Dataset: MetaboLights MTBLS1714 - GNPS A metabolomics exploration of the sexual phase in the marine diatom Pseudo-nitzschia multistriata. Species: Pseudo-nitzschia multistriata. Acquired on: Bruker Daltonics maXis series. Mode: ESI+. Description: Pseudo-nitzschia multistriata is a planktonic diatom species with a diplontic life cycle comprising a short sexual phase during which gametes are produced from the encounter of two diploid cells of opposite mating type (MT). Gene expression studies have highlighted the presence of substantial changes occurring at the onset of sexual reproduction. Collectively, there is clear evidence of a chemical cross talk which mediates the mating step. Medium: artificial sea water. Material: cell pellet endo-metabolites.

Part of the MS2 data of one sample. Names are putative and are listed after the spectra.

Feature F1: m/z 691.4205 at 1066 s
strong (>30%): 109.101 [C8H13+]
medium (5-30%): 67.054 [C5H7+] 81.070 [C6H9+] 95.049 [C6H7O+] 105.070 [C8H9+] 119.085 [C9H11+] 133.101 [C10H13+] 149.096 [C10H13O+] 159.081 [C11H11O+] 371.281 [C21H39O5+]
Feature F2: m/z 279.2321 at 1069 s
strong (>30%): 67.054 [C5H7+] 81.070 [C6H9+] 95.086 [C7H11+] 109.101 [C8H13+] 123.117 [C9H15+]
medium (5-30%): 79.054 [C6H7+] 93.070 [C7H9+] 121.101 [C9H13+] 137.133 [C10H17+] 279.232 [C18H31O2+ (precursor)]
Feature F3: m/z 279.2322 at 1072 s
strong (>30%): 67.054 [C5H7+] 81.070 [C6H9+] 95.086 [C7H11+] 109.101 [C8H13+] 123.117 [C9H15+]
medium (5-30%): 79.054 [C6H7+] 93.070 [C7H9+] 107.086 [C8H11+] 137.133 [C10H17+] 279.232 [C18H31O2+ (precursor)]
Feature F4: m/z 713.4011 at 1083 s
strong (>30%): 713.401 [C42H58NaO8+ (precursor)]
medium (5-30%): 195.004 273.146 [C15H22NaO3+] 274.152 351.193 [C21H28NaO3+] 355.187 [C20H28NaO4+] 368.196 [C21H29NaO4+•] 408.225 434.243 [C26H35NaO4+•] 559.304
Feature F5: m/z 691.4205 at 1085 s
strong (>30%): 109.101 [C8H13+]
medium (5-30%): 67.054 [C5H7+] 91.055 [C7H7+] 95.049 [C6H7O+] 119.086 [C9H11+] 133.101 [C10H13+] 149.096 [C10H13O+] 159.081 [C11H11O+] 197.131 241.123 [C16H17O2+]
Feature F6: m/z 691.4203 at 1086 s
strong (>30%): 109.101 [C8H13+]
medium (5-30%): 67.054 [C5H7+] 81.070 [C6H9+] 95.049 [C6H7O+] 105.070 [C8H9+] 110.105 119.086 [C9H11+] 147.081 [C10H11O+] 149.096 [C10H13O+] 159.081 [C11H11O+]
Feature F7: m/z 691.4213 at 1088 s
strong (>30%): 109.101 [C8H13+]
medium (5-30%): 91.054 [C7H7+] 95.049 [C6H7O+] 105.070 [C8H9+] 109.064 [C7H9O+] 119.086 [C9H11+] 135.081 [C9H11O+] 149.096 [C10H13O+] 157.101 [C12H13+] 159.081 [C11H11O+]
Feature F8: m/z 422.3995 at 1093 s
strong (>30%): 340.321 [C21H42NO2+ (C6H10 lost)]
medium (5-30%): 84.081 [C5H10N+] 102.092 [C5H12NO+] 283.265 [C18H35O2+] 341.326 422.399 [C27H52NO2+ (precursor)]

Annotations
F1 (691.4205): C42H59O8+; most likely C42H58O8 as [M+H]+. No structure assigned. Likely class: Prenol lipids.
F2 (279.2321): Composition C18H31O2+; not identified further. Likely class: Fatty Acyls.
F3 (279.2322): Composition C18H31O2+; not identified further. Likely class: Fatty Acyls.
F4 (713.4011): Composition C42H58NaO8+; not identified further. Likely class: Prenol lipids. Another ion of the same compound would help confirm this.
F5 (691.4205): Composition C42H59O8+; not identified further. Likely class: Prenol lipids.
F6 (691.4203): Composition C42H59O8+; not identified further. Likely class: Prenol lipids.
F7 (691.4213): Composition C42H59O8+; not identified further. Likely class: Prenol lipids.
F8 (422.3995): Composition C27H52NO2+; not identified further.
